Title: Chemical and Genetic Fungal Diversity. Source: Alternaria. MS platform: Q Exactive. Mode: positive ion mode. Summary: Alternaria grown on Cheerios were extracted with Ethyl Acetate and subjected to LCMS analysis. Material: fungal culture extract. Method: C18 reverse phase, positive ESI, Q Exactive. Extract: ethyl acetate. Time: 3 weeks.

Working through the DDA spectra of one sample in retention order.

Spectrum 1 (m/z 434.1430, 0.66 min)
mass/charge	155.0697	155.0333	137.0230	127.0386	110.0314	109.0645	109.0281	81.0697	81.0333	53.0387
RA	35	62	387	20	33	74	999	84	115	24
assignment	-	C7H7O4+	C7H5O3+	-	-	C7H9O+	C6H5O2+	C6H9+	C5H5O+	-
What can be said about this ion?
Likely formula C21H20O9 ([M+NH4]+, ion C21H24NO9+).

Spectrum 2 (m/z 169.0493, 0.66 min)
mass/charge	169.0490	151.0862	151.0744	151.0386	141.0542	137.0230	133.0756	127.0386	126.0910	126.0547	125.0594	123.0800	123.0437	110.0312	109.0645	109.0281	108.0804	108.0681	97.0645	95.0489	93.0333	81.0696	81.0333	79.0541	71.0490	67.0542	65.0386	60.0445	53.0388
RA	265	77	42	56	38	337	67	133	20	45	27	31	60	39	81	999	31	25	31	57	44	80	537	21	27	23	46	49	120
assignment	C8H9O4+ (precursor)	-	-	C8H7O3+	-	C7H5O3+	-	C6H7O3+	-	-	C7H9O2+	-	C7H7O2+	-	-	C6H5O2+	-	-	-	C6H7O+	C6H5O+	-	C5H5O+	C6H7+	-	-	C5H5+	-	C4H5+
What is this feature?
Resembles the [M+H-H2O]+ spectrum of Vanylglycol (COc1cc(C(O)CO)ccc1O, m/z 167.0703); the precursor differs by +O -CH2. That gives C8H9O4+. Treat the relationship as a lead only.

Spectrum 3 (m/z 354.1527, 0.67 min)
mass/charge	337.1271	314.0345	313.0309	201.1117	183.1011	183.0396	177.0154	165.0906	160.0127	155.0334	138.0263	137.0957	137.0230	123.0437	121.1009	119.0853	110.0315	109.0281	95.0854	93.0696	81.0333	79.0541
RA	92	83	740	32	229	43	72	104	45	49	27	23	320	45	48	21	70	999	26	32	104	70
assignment	C17H21O7+	-	-	-	C10H15O3+	-	-	C10H13O2+	-	C7H7O4+	-	-	C7H5O3+	C7H7O2+	-	-	-	C6H5O2+	-	-	C5H5O+	C6H7+
Identity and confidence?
Likely formula C17H20O7 ([M+NH4]+, ion C17H24NO7+).

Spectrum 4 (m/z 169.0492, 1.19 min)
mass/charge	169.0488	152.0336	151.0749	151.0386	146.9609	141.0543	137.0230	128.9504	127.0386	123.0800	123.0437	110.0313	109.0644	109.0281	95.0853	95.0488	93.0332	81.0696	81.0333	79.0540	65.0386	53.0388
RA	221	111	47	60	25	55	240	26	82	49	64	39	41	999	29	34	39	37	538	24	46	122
assignment	C8H9O4+ (precursor)	-	-	C8H7O3+	-	-	C7H5O3+	-	C6H7O3+	-	C7H7O2+	-	-	C6H5O2+	-	C6H7O+	C6H5O+	-	C5H5O+	C6H7+	C5H5+	C4H5+
Best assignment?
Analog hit: Vanylglycol | COc1cc(C(O)CO)ccc1O | [M+H-H2O]+ | delta +1.9793 | +O -CH2. Ion formula C8H9O4+. The scaffold is a hypothesis.

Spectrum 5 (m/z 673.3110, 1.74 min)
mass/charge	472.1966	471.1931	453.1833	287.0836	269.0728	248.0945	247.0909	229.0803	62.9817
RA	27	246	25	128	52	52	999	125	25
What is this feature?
No confident match or formula.

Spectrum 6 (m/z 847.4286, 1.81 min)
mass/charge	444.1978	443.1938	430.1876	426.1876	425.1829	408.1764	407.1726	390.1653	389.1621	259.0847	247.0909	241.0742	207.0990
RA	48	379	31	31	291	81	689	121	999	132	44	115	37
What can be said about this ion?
Unknown.

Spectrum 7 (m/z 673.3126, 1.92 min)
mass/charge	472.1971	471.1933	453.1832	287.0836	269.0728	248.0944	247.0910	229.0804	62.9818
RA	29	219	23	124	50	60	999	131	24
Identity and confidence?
No annotation.

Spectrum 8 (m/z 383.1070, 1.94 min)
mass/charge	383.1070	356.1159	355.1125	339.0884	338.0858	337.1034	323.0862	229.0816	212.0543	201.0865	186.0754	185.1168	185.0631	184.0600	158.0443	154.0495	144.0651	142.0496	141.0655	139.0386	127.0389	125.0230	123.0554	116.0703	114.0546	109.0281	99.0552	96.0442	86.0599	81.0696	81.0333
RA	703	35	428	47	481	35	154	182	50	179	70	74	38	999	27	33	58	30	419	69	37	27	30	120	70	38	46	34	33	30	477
assignment	C16H19N2O9+ (precursor)	-	C15H19N2O8+	-	C15H16NO8+	-	C14H15N2O7+	C9H13N2O5+	C9H10NO5+	C8H13N2O4+	C8H12NO4+	-	-	C8H10NO4+	-	-	C6H10NO3+	-	C6H9N2O2+	C7H7O3+	-	-	-	C5H10NO2+	C5H8NO2+	-	C4H7N2O+	-	-	-	C5H5O+
Which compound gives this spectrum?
C16H19N2O9+ fits the precursor and fragments; [M+H]+ of C16H18N2O9. Structure not assigned.

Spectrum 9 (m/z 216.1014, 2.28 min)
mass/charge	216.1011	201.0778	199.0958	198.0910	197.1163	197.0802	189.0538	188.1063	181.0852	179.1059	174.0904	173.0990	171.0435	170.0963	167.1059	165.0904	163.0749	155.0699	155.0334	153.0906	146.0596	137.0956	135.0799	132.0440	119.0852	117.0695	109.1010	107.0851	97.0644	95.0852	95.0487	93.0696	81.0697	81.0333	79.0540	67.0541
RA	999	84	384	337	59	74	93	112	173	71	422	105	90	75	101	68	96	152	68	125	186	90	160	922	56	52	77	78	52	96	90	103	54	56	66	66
assignment	C13H14NO2+ (precursor)	-	-	C13H12NO+	-	-	-	C12H14NO+	-	-	C11H12NO+	-	C11H7O2+	C12H12N+	-	-	C10H11O2+	-	-	-	C9H8NO+	-	C9H11O+	C8H6NO+	C9H11+	C9H9+	-	C8H11+	C6H9O+	C7H11+	C6H7O+	C7H9+	C6H9+	C5H5O+	C6H7+	C5H7+
Annotation?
Composition C13H14NO2+; not identified further.

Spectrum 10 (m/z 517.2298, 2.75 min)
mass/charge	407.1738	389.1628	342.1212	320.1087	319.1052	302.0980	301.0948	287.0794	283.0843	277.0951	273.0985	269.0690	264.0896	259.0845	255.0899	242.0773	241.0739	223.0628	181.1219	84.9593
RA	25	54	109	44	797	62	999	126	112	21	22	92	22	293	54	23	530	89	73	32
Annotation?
No annotation.

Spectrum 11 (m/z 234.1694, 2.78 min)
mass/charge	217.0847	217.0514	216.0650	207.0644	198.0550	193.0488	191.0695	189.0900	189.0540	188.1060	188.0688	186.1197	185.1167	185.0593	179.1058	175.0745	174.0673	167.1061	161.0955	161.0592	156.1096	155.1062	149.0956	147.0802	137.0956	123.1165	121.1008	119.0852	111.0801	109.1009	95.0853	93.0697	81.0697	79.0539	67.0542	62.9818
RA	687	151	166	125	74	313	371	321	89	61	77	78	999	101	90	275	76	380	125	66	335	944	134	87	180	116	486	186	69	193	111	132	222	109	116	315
assignment	-	-	-	-	-	-	-	-	-	-	-	-	C10H17O3+	-	-	-	-	C10H15O2+	-	-	-	C9H15O2+	C10H13O+	-	C9H13O+	C9H15+	-	C9H11+	C7H11O+	C8H13+	C7H11+	C7H9+	C6H9+	C6H7+	C5H7+	-
Best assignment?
Likely formula C11H20O4 ([M+NH4]+, ion C11H24NO4+).

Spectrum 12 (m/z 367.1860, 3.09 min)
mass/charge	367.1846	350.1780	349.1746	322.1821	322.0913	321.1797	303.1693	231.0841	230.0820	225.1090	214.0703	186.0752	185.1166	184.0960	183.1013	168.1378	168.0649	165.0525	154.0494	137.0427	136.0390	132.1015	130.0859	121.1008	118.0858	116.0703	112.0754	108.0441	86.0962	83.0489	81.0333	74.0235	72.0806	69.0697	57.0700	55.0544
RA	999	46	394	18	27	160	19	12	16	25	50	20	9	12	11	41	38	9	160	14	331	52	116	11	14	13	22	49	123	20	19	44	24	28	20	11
assignment	C18H27N2O6+ (precursor)	-	C18H25N2O5+	-	-	C17H25N2O4+	C17H23N2O3+	-	-	-	C9H12NO5+	C8H12NO4+	-	-	-	C10H18NO+	C8H10NO3+	-	C7H8NO3+	-	C7H6NO2+	C6H14NO2+	C6H12NO2+	-	-	-	C6H10NO+	C6H6NO+	C5H12N+	C5H7O+	C5H5O+	C2H4NO2+	C4H10N+	C5H9+	C4H9+	-
Which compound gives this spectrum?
Likely formula C18H26N2O6 ([M+H]+, ion C18H27N2O6+).

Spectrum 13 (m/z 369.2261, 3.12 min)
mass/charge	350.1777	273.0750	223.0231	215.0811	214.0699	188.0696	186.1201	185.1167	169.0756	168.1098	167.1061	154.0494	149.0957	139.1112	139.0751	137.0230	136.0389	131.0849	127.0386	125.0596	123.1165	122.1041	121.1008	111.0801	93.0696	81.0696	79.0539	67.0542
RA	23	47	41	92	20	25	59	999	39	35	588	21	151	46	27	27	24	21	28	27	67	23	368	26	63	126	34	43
assignment	-	-	-	-	-	-	-	C10H17O3+	-	-	C10H15O2+	-	C10H13O+	C9H15O+	-	-	-	-	-	-	C9H15+	-	-	-	C7H9+	C6H9+	-	C5H7+
Annotation?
Composition C20H33O6+; not identified further.

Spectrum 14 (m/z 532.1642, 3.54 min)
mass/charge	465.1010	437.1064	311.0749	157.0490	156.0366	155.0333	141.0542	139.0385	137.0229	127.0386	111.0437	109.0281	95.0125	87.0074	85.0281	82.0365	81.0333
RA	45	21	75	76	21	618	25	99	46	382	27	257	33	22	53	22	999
assignment	C21H21O12+	-	C14H15O8+	C7H9O4+	-	C7H7O4+	-	C7H7O3+	C7H5O3+	C6H7O3+	-	C6H5O2+	-	-	C4H5O2+	-	C5H5O+
What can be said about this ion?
Likely formula C22H26O14 ([M+NH4]+, ion C22H30NO14+).

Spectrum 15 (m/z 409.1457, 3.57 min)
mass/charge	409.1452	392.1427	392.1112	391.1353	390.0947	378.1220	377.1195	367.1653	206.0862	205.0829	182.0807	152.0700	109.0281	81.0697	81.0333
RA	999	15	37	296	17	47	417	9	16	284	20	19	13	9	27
assignment	C18H26NaO9+ (precursor)	-	-	C18H24NaO8+	-	-	C17H22NaO8+	-	-	C10H14NaO3+	-	-	-	-	C5H5O+
What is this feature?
Composition C18H26NaO9+; not identified further.

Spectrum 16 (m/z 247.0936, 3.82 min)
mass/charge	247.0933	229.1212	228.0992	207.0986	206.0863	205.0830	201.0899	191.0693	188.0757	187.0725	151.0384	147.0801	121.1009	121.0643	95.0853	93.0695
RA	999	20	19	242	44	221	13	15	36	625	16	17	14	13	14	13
assignment	C12H16NaO4+ (precursor)	-	-	-	-	C10H14NaO3+	-	-	-	C10H12NaO2+	-	-	-	-	-	-
Which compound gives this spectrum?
Likely formula C12H16O4 ([M+Na]+, ion C12H16NaO4+).

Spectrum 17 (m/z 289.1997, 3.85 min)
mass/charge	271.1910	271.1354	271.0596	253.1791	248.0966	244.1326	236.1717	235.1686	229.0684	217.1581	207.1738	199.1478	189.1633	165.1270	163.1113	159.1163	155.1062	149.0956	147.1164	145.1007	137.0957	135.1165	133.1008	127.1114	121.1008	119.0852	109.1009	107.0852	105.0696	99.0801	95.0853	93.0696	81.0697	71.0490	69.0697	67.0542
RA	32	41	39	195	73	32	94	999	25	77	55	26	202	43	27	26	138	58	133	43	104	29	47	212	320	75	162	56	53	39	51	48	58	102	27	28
assignment	-	-	-	C15H25O3+	-	-	-	C15H23O2+	-	C15H21O+	C14H23O+	-	C14H21+	-	-	-	C9H15O2+	C10H13O+	C11H15+	C11H13+	C9H13O+	-	C10H13+	C8H15O+	-	C9H11+	C8H13+	C8H11+	C8H9+	-	C7H11+	C7H9+	C6H9+	C4H7O+	-	-
Best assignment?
Likely formula C15H28O5 ([M+H]+, ion C15H29O5+).

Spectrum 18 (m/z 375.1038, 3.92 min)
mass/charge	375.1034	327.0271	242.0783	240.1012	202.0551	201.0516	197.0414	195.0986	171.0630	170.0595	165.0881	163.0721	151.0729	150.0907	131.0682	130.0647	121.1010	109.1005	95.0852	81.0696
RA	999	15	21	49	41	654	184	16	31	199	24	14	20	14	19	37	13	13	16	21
assignment	C17H20NaO8+ (precursor)	-	-	-	-	C10H10NaO3+	C7H10NaO5+	-	-	-	-	-	-	-	-	-	-	-	-	-
Annotation?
Likely formula C17H20O8 ([M+Na]+, ion C17H20NaO8+).
